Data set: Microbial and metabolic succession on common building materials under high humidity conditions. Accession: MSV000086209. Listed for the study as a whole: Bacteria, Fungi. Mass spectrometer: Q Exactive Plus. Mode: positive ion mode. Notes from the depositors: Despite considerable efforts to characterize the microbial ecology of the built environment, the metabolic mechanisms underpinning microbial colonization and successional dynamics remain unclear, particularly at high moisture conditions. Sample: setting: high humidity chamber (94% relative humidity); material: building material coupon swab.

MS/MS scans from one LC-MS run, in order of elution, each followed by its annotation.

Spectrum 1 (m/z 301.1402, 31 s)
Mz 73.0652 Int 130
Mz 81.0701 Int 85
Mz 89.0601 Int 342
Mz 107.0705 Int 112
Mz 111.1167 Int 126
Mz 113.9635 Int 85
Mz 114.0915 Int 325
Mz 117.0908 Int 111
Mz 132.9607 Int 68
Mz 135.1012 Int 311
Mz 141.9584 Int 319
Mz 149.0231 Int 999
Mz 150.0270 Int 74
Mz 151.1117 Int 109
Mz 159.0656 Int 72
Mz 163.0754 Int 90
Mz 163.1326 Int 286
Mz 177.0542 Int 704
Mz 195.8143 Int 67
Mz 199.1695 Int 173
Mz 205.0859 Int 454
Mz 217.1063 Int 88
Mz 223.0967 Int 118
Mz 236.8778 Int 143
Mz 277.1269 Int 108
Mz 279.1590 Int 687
C16H22NaO4+; most likely C16H22O4 as [M+Na]+. No structure assigned. Class: Benzene and substituted derivatives.
Chance of each structure for C16H22O4 [M+Na]+: Dibutyl phthalate, CCCCOC(=O)c1ccccc1C(=O)OCCCC, p=0.17; Diisobutyl phthalate, CC(C)COC(=O)c1ccccc1C(=O)OCC(C)C, p=0.10; Dibutyl terephthalate, CCCCOC(=O)c1ccc(C(=O)OCCCC)cc1, p=0.08; something else, p=0.65
Peak assignments: 223.0967 C12H15O4+; 205.0859 C12H13O3+; 177.0542 C10H9O3+; 163.1326 C8H19O3+; 163.0754 C10H11O2+; 159.0656 C7H11O4+; 151.1117 C10H15O+; 149.0231 C8H5O3+; 135.1012 C6H15O3+; 117.0908 C6H13O2+; 111.1167 C8H15+; 107.0705 C4H11O3+; 81.0701 C6H9+; 73.0652 C4H9O+

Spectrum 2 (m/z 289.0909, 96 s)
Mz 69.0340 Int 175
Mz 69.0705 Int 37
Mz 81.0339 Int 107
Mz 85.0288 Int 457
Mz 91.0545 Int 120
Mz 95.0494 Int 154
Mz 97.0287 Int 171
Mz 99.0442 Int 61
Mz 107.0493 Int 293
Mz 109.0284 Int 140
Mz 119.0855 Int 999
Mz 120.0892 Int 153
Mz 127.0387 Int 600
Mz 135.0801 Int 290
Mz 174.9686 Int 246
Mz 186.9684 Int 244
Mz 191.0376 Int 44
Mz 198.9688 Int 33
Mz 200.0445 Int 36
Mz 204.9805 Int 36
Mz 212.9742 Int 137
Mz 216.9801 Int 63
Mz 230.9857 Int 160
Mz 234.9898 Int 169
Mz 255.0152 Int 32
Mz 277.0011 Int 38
The ion is C12H17O8+.
Peak assignments: 135.0801 C9H11O+; 127.0387 C6H7O3+; 119.0855 C9H11+; 109.0284 C6H5O2+; 107.0493 C7H7O+; 99.0442 C5H7O2+; 97.0287 C5H5O2+; 95.0494 C6H7O+; 91.0545 C7H7+; 85.0288 C4H5O2+; 81.0339 C5H5O+; 69.0340 C4H5O+

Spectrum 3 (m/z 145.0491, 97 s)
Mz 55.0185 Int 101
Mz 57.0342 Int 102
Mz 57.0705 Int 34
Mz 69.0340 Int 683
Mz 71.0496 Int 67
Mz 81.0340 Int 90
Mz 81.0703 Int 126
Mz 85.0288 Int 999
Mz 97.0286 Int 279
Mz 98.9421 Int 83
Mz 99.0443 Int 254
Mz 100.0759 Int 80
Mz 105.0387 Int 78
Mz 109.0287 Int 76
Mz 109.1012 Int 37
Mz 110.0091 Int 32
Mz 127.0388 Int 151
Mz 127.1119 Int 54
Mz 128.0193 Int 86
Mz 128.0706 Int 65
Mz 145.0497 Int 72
The ion is C6H9O4+.
Peak assignments: 145.0497 C6H9O4+ (precursor); 127.0388 C6H7O3+; 109.0287 C6H5O2+; 99.0443 C5H7O2+; 97.0286 C5H5O2+; 85.0288 C4H5O2+; 81.0340 C5H5O+; 71.0496 C4H7O+; 69.0340 C4H5O+; 57.0342 C3H5O+; 55.0185 C3H3O+
